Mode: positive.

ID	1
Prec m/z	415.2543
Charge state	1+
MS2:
70.0650 = 12 = C4H8N+
72.0806 = 44 = C4H10N+
84.0452 = 6 = C4H6NO+
84.0803 = 6 = C5H10N+
86.0966 = 64 = C5H12N+
101.0682 = 5
110.0713 = 15 = C5H8N3+
116.0704 = 100 = C5H10NO2+
117.0750 = 7
120.0796 = 17
129.1003 = 12
132.1013 = 8 = C6H14NO2+
136.0769 = 6
143.1189 = 10 = C7H15N2O+
155.1180 = 9 = C8H15N2O+
156.0772 = 5 = C6H10N3O2+
159.0767 = 10 = C6H11N2O3+
159.1126 = 31 = C7H15N2O2+
169.0947 = 5
171.1146 = 7
173.0917 = 8 = C7H13N2O3+
173.1283 = 38 = C8H17N2O2+
174.1300 = 8
183.1143 = 76
186.0885 = 6
187.1070 = 16 = C8H15N2O3+
188.0748 = 8
199.1805 = 6 = C11H23N2O+
201.1238 = 59 = C9H17N2O3+
203.1380 = 7
207.1155 = 7
215.1066 = 11 = C14H15O2+
215.1399 = 7 = C10H19N2O3+
229.1525 = 7
245.0889 = 6 = C8H13N4O5+
282.1820 = 26 = C14H24N3O3+
$$$$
C19H35N4O6+; most likely C19H34N4O6 as [M+H]+. No structure assigned. (p = 0.97). It comes off at 3.4 min.
Ranked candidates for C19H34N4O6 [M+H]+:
- CC(C)CC(N)C(=O)NC(CO)C(=O)NC(C(=O)N1CCCC1C(=O)O)C(C)C (in silico) 9%
- CCC(C)C(N)C(=O)NC(CO)C(=O)NC(C(=O)N1CCCC1C(=O)O)C(C)C (in silico) 5%
- other 86%

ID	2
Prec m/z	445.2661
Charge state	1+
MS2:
72.0809 = 5 = C4H10N+
86.0962 = 22 = C5H12N+
87.0985 = 2
127.0860 = 5 = C6H11N2O+
142.0877 = 10
169.0967 = 5 = C8H13N2O2+
173.0944 = 3
185.1637 = 3
187.1076 = 100 = C8H15N2O3+
188.1103 = 14
215.1025 = 25 = C9H15N2O4+
216.1070 = 4
231.1703 = 17 = C11H23N2O3+
232.1720 = 3
350.1678 = 2
$$$$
C20H37N4O7+; most likely C20H36N4O7 as [M+H]+. No structure assigned. Likely class: Polypeptides. (p = 0.98). It comes off at 3.7 min.
Ranked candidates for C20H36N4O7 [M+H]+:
- CC(C)CC(NC(=O)C(NC(=O)C(N)CC(=O)O)C(C)C)C(=O)NC(C(=O)O)C(C)C (in silico) 16%
- CCC(C)C(NC(=O)C(NC(=O)C(N)CC(=O)O)C(C)C)C(=O)NC(C(=O)O)C(C)C (in silico) 5%
- other 79%

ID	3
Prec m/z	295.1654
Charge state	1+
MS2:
60.0819 = 2
84.0804 = 5 = C5H10N+
86.0969 = 4 = C5H12N+
100.0761 = 10 = C5H10NO+
103.0536 = 10 = C8H7+
107.0464 = 3
110.0719 = 3
116.0704 = 3 = C5H10NO2+
118.0649 = 11 = C8H8N+
119.0481 = 3
119.0696 = 2
120.0461 = 2
120.0805 = 52 = C8H10N+
121.0850 = 3
128.0492 = 5 = C9H6N+
129.0686 = 4
129.1033 = 5 = C6H13N2O+
130.0845 = 2
131.0500 = 3 = C9H7O+
136.0759 = 4 = C8H10NO+
144.0807 = 5 = C10H10N+
145.0634 = 2
146.0604 = 17 = C9H8NO+
147.0611 = 4
147.1119 = 2 = C6H15N2O2+
170.0613 = 2
172.0747 = 11
188.1067 = 7 = C12H14NO+
190.0869 = 6 = C11H12NO2+
208.0963 = 2
234.1124 = 3 = C13H16NO3+ loss of C2H7NO
249.1589 = 27 = C14H21N2O2+ loss of CH2O2
250.1669 = 6 = C14H22N2O2+•
262.1369 = 2
265.1596 = 2
295.1643 = 100 = precursor
$$$$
Ion formula C15H23N2O4+; adduct and structure open. (p = 0.98). It comes off at 3.3 min.
Ranked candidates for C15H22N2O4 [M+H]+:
- NCCCCC(NC(Cc1ccccc1)C(=O)O)C(=O)O 10%
- 2-(6-aminohexanoylamino)-3-(4-hydroxyphenyl)propanoic acid, NCCCCCC(=O)NC(Cc1ccc(O)cc1)C(=O)O 6%
- other 84%

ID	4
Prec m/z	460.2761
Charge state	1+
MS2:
70.0651 = 14 = C4H8N+
84.0787 = 5
85.0309 = 4
86.0961 = 20 = C5H12N+
105.0656 = 71 = C3H9N2O2+
116.0717 = 6
120.0806 = 16 = C8H10N+
128.0709 = 4 = C6H10NO2+
129.1033 = 5
132.1023 = 7 = C6H14NO2+
136.0761 = 15 = C8H10NO+
143.0810 = 4 = C6H11N2O2+
154.0504 = 4 = C7H8NO3+
156.0747 = 5
159.0868 = 6 = C5H11N4O2+
164.0335 = 8 = C8H6NO3+
164.0684 = 6
171.0755 = 6
171.1467 = 6
173.0915 = 4
181.0616 = 24 = C8H9N2O3+
185.0926 = 4 = C8H13N2O3+
187.1041 = 4
188.1041 = 10
196.1436 = 4 = C10H18N3O+
197.1278 = 7 = C10H17N2O2+
199.0726 = 23
201.1244 = 8 = C9H17N2O3+
203.1024 = 8 = C8H15N2O4+
216.0974 = 100 = C8H14N3O4+
217.1003 = 16
245.1825 = 16
246.1869 = 5
284.1568 = 6 = C8H22N5O6+
299.1332 = 4
329.1851 = 6 = C19H25N2O3+
$$$$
C20H38N5O7+; most likely C20H37N5O7 as [M+H]+. No structure assigned. (p = 0.95). It comes off at 3.6 min.

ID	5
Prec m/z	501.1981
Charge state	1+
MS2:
70.0648 = 7 = C4H8N+
72.0814 = 16 = C4H10N+
86.0963 = 14 = C5H12N+
102.0568 = 9
110.0708 = 15 = C5H8N3+
116.0700 = 49 = C5H10NO2+
120.0806 = 80 = C8H10N+
121.0833 = 15
128.0707 = 11 = C6H10NO2+
129.1027 = 23 = C6H13N2O+
132.1012 = 11 = C6H14NO2+
136.0762 = 100 = C8H10NO+
137.0774 = 12
143.1185 = 15 = C7H15N2O+
153.1033 = 8 = C8H13N2O+
157.0975 = 29 = C7H13N2O2+
173.0909 = 17
187.1091 = 10
189.0900 = 11 = C10H11N3O+•
199.1093 = 8
209.0925 = 10 = C10H13N2O3+
209.1379 = 7 = C9H21O5+
215.1413 = 8
223.1055 = 34
224.1127 = 8 = C8H18NO6+
225.1237 = 9 = C11H17N2O3+
233.0915 = 19 = C12H13N2O3+
235.1082 = 36 = C12H15N2O3+
236.1092 = 8
237.0897 = 11 = C14H11N3O+•
237.1376 = 8
251.1026 = 23 = C12H15N2O4+
256.1676 = 13
263.1033 = 10 = C13H15N2O4+
274.1052 = 9
279.0965 = 18
$$$$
C24H29N4O8+; most likely C24H28N4O8 as [M+H]+. No structure assigned. Likely class: Polypeptides. (p = 0.93). It comes off at 3.5 min.
Ranked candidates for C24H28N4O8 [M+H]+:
- NC(Cc1ccc(O)cc1)C(=O)NC(CC(=O)O)C(=O)NC(Cc1ccccc1)C(=O)NCC(=O)O (in silico) 14%
- NC(CC(=O)O)C(=O)NC(Cc1ccc(O)cc1)C(=O)NC(Cc1ccccc1)C(=O)NCC(=O)O (in silico) 3%
- other 83%

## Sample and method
Organism: Acinonyx jubatus
MS platform: maXis
Time: revert
Health: healthy
Method: C18 positive ESI maXis
Material: feces
Title: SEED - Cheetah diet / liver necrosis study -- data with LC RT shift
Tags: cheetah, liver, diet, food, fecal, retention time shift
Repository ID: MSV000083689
